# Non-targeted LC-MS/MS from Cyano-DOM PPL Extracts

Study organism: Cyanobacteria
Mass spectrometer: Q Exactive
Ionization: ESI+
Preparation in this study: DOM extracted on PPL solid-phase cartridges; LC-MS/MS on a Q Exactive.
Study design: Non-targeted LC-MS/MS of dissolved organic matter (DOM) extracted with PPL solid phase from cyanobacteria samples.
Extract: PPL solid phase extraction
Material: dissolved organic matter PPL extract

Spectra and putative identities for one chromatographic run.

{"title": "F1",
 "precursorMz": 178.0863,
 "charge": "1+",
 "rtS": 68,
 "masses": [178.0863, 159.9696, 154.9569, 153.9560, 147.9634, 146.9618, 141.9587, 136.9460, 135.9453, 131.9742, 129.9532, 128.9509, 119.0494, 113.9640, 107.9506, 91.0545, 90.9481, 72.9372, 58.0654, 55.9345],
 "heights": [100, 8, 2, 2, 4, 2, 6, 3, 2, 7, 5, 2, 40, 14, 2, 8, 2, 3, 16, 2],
 "assignment": ["C10H12NO2+ (precursor)", "", "", "", "", "", "", "", "", "", "", "", "C8H7O+", "", "", "C7H7+", "", "", "C3H8N+", ""]}
Assignment: Composition C10H12NO2+; not identified further. (p = 0.90).
Ranked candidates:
N-Acetyldopamine, CC(=O)NCCc1ccc(O)c(O)c1 as [M+H-H2O]+ 30%
3-(4-hydroxyphenyl)-N-methylprop-2-enamide, CNC(=O)C=Cc1ccc(O)cc1 as [M+H]+ 8%
N-[(E)-2-(2-hydroxyphenyl)ethenyl]acetamide, CC(=O)NC=Cc1ccccc1O as [M+H]+ 4%
none of these 58%

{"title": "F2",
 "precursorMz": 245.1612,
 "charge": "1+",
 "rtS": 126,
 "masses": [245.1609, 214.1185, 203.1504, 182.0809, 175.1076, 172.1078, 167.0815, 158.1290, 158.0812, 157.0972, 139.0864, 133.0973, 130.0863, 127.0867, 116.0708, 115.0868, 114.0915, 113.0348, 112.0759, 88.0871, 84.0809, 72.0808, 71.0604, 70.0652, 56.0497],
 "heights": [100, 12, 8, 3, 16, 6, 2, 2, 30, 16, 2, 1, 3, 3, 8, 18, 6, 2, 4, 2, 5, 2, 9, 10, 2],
 "assignment": ["C10H21N4O3+ (precursor)", "C9H16N3O3+", "C8H19N4O2+", "", "C7H15N2O3+", "C7H14N3O2+", "C8H11N2O2+", "C7H16N3O+", "C7H12NO3+", "C7H13N2O2+", "C7H11N2O+", "C5H13N2O2+", "C6H12NO2+", "C6H11N2O+", "C5H10NO2+", "C5H11N2O+", "C6H12NO+", "C4H5N2O2+", "C6H10NO+", "C3H10N3+", "C5H10N+", "C4H10N+", "C3H7N2+", "C4H8N+", "C3H6N+"]}
Assignment: Ion C10H21N4O3+, likely [M+H]+ of C10H20N4O3; structure open. Class: Carboxylic acids and derivatives. (p = 0.98).
Ranked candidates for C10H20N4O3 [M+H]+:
CN=C(NC)NCCCC(NC(C)=O)C(=O)O (in silico) 23%
none of these 77%

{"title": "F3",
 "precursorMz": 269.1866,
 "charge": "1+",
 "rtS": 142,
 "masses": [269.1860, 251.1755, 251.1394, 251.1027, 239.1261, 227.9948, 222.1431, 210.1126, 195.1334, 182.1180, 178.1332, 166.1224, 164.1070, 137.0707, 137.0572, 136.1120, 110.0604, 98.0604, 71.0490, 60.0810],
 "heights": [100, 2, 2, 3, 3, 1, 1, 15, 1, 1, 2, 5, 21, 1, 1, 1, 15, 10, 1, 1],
 "assignment": ["C14H25N2O3+ (precursor)", "C14H23N2O2+", "", "", "", "", "", "C11H16NO3+", "", "C10H16NO2+", "", "C10H16NO+", "C10H14NO+", "C7H9N2O+", "", "C9H14N+", "C6H8NO+", "C5H8NO+", "C4H7O+", "C3H10N+"]}
Assignment: Composition C14H25N2O3+; not identified further. (p = 0.94)

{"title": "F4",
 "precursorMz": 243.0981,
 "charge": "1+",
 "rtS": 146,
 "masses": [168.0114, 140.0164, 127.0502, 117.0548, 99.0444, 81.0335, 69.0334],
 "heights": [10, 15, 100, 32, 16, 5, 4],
 "assignment": ["", "", "C5H7N2O2+", "C5H9O3+", "C5H7O2+", "C5H5O+", "C4H5O+"]}
Assignment: Ion C10H15N2O5+, likely [M+H]+ of C10H14N2O5; structure open. (p = 0.99).
Ranked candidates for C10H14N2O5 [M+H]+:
Thymidine, Cc1cn(C2CC(O)C(CO)O2)c(=O)[nH]c1=O 15%
CC=C1C(=O)NC(=O)N1C1CC(O)C(CO)O1 3%
none of these 82%

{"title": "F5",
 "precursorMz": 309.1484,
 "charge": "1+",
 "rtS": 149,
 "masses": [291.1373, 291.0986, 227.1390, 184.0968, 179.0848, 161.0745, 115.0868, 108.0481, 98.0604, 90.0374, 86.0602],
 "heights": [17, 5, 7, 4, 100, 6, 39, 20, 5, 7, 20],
 "assignment": ["C12H23N2O4S+", "", "C11H19N2O3+", "C9H14NO3+", "C6H15N2O2S+", "C6H13N2OS+", "C5H11N2O+", "C3H10NOS+", "C5H8NO+", "C3H8NS+", "C4H8NO+"]}
Assignment: Ion C12H25N2O5S+, likely [M+H]+ of C12H24N2O5S; structure open. Class: Carboxylic acids and derivatives. (p = 1.00)

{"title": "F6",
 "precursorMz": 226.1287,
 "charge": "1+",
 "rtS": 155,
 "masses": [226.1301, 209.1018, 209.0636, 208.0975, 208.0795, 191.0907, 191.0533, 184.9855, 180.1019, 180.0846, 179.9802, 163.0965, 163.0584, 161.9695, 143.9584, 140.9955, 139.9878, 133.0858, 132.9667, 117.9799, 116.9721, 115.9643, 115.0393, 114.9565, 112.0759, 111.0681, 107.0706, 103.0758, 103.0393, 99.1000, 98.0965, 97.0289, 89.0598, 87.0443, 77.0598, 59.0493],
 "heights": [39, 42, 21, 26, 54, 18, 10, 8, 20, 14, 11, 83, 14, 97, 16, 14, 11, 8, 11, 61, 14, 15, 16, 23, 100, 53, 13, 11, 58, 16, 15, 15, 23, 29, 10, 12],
 "assignment": ["C8H20NO6+ (precursor)", "C8H17O6+", "", "", "", "C8H15O5+", "", "", "", "", "", "C7H15O4+", "", "", "", "", "", "C6H13O3+", "", "", "", "", "C5H7O3+", "", "", "", "C4H11O3+", "C5H11O2+", "C4H7O3+", "", "", "C5H5O2+", "C4H9O2+", "C4H7O2+", "C3H9O2+", "C3H7O+"]}
Assignment: Composition C8H20NO6+; not identified further. (p = 0.98)

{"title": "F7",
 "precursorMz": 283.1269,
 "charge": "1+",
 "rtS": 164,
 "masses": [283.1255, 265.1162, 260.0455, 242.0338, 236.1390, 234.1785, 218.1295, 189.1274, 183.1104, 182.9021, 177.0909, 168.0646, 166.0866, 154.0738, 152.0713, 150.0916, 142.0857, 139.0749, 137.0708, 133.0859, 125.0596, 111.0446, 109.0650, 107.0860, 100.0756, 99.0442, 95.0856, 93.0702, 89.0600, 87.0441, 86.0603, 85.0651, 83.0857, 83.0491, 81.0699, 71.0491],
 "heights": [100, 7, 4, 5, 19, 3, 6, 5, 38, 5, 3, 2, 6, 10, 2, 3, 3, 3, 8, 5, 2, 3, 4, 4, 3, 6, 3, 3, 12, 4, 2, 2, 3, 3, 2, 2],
 "assignment": ["C11H20N2NaO5+ (precursor)", "C11H18N2NaO4+", "", "", "", "", "", "", "C7H16N2NaO2+", "", "", "C8H10NO3+", "C9H12NO2+", "C7H10N2O2+•", "C8H10NO2+", "C9H12NO+", "C7H12NO2+", "C8H11O2+", "C7H9N2O+", "C6H13O3+", "C7H9O2+", "C6H7O2+", "C7H9O+", "C8H11+", "C5H10NO+", "C5H7O2+", "C7H11+", "C7H9+", "C4H9O2+", "C4H7O2+", "C4H8NO+", "C5H9O+", "C6H11+", "C5H7O+", "C6H9+", "C4H7O+"]}
Assignment: Ion C11H20N2NaO5+, likely [M+Na]+ of C11H20N2O5; structure open. Class: Carboxylic acids and derivatives. Another ion of the same compound would help confirm this. (p = 0.93)

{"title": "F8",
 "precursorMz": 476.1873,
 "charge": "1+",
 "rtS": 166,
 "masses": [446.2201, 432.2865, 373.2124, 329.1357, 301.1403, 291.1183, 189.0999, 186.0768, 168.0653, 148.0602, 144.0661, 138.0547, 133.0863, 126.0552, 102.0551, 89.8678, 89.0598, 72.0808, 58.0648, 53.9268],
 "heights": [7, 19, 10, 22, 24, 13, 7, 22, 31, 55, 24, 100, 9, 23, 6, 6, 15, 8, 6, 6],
 "assignment": ["", "", "", "C14H21N2O7+", "C13H21N2O6+", "", "", "C8H12NO4+", "C8H10NO3+", "C5H10NO4+", "C6H10NO3+", "C7H8NO2+", "", "C6H8NO2+", "C4H8NO2+", "", "", "", "", ""]}
Assignment: Formula C19H29N3O11, ion [M+H]+. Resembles (anNAM)-Ae (CC(=O)NC1C2OCC(O2)C(O)C1OC(C)C(=O)NC(C)C(=O)NC(CCC(=O)O)C(=O)O) but not peak for peak; possibly an isomer. Class: Carboxylic acids and derivatives.

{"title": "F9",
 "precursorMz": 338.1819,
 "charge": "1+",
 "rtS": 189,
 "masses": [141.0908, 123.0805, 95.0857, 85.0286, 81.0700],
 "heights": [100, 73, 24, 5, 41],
 "assignment": ["C8H13O2+", "C8H11O+", "C7H11+", "C4H5O2+", "C6H9+"]}
Assignment: Ion C14H28NO8+, likely [M+NH4]+ of C14H24O8; structure open. (p = 0.99)

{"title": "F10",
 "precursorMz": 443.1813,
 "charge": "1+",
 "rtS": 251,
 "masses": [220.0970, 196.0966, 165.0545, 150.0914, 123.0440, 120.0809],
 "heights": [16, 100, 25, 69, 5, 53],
 "assignment": ["C12H14NO3+", "C10H14NO3+", "C9H9O3+", "C9H12NO+", "C7H7O2+", "C8H10N+"]}
Assignment: Ion C23H27N2O7+, likely [M+H]+ of C23H26N2O7; structure open. Class: Carboxylic acids and derivatives. (p = 1.00).
Ranked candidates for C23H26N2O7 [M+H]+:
CN(C(=O)C(Cc1ccccc1)NC(=O)CCC(=O)O)C(Cc1ccc(O)cc1)C(=O)O (in silico) 16%
none of these 84%

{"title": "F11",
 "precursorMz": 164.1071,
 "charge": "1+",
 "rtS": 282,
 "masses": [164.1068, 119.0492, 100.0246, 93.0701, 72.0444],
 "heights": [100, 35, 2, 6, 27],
 "assignment": ["C10H14NO+ (precursor)", "C8H7O+", "", "C7H9+", "C3H6NO+"]}
Assignment: Ion C10H14NO+, likely [M+H]+ of C10H13NO; structure open. (p = 0.98).
Ranked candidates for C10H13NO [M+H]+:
N,N,4-trimethylbenzamide, Cc1ccc(C(=O)N(C)C)cc1 9%
n,n,3-trimethylbenzamide, Cc1cccc(C(=O)N(C)C)c1 8%
N,N-dimethylcyclohepta-2,4,6-triene-1-carboxamide, CN(C)C(=O)C1C=CC=CC=C1 4%
none of these 79%

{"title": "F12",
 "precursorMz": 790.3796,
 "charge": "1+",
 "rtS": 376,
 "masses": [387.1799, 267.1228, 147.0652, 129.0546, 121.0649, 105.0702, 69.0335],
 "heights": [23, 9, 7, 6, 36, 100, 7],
 "assignment": ["C22H27O6+", "C14H19O5+", "C6H11O4+", "C6H9O3+", "C8H9O+", "C8H9+", "C4H5O+"]}
Assignment: Ion C44H56NO12+, likely [2M+NH4]+ of C22H26O6; structure open. Another ion of the same compound would help confirm this. (p = 0.90)

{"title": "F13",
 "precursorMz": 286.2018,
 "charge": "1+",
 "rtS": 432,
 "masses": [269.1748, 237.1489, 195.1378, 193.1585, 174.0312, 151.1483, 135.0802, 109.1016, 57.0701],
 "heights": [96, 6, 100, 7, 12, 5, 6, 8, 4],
 "assignment": ["C15H25O4+", "C14H21O3+", "C12H19O2+", "C13H21O+", "", "C11H19+", "C9H11O+", "C8H13+", "C4H9+"]}
Assignment: Composition C15H28NO4+; not identified further. (p = 1.00)
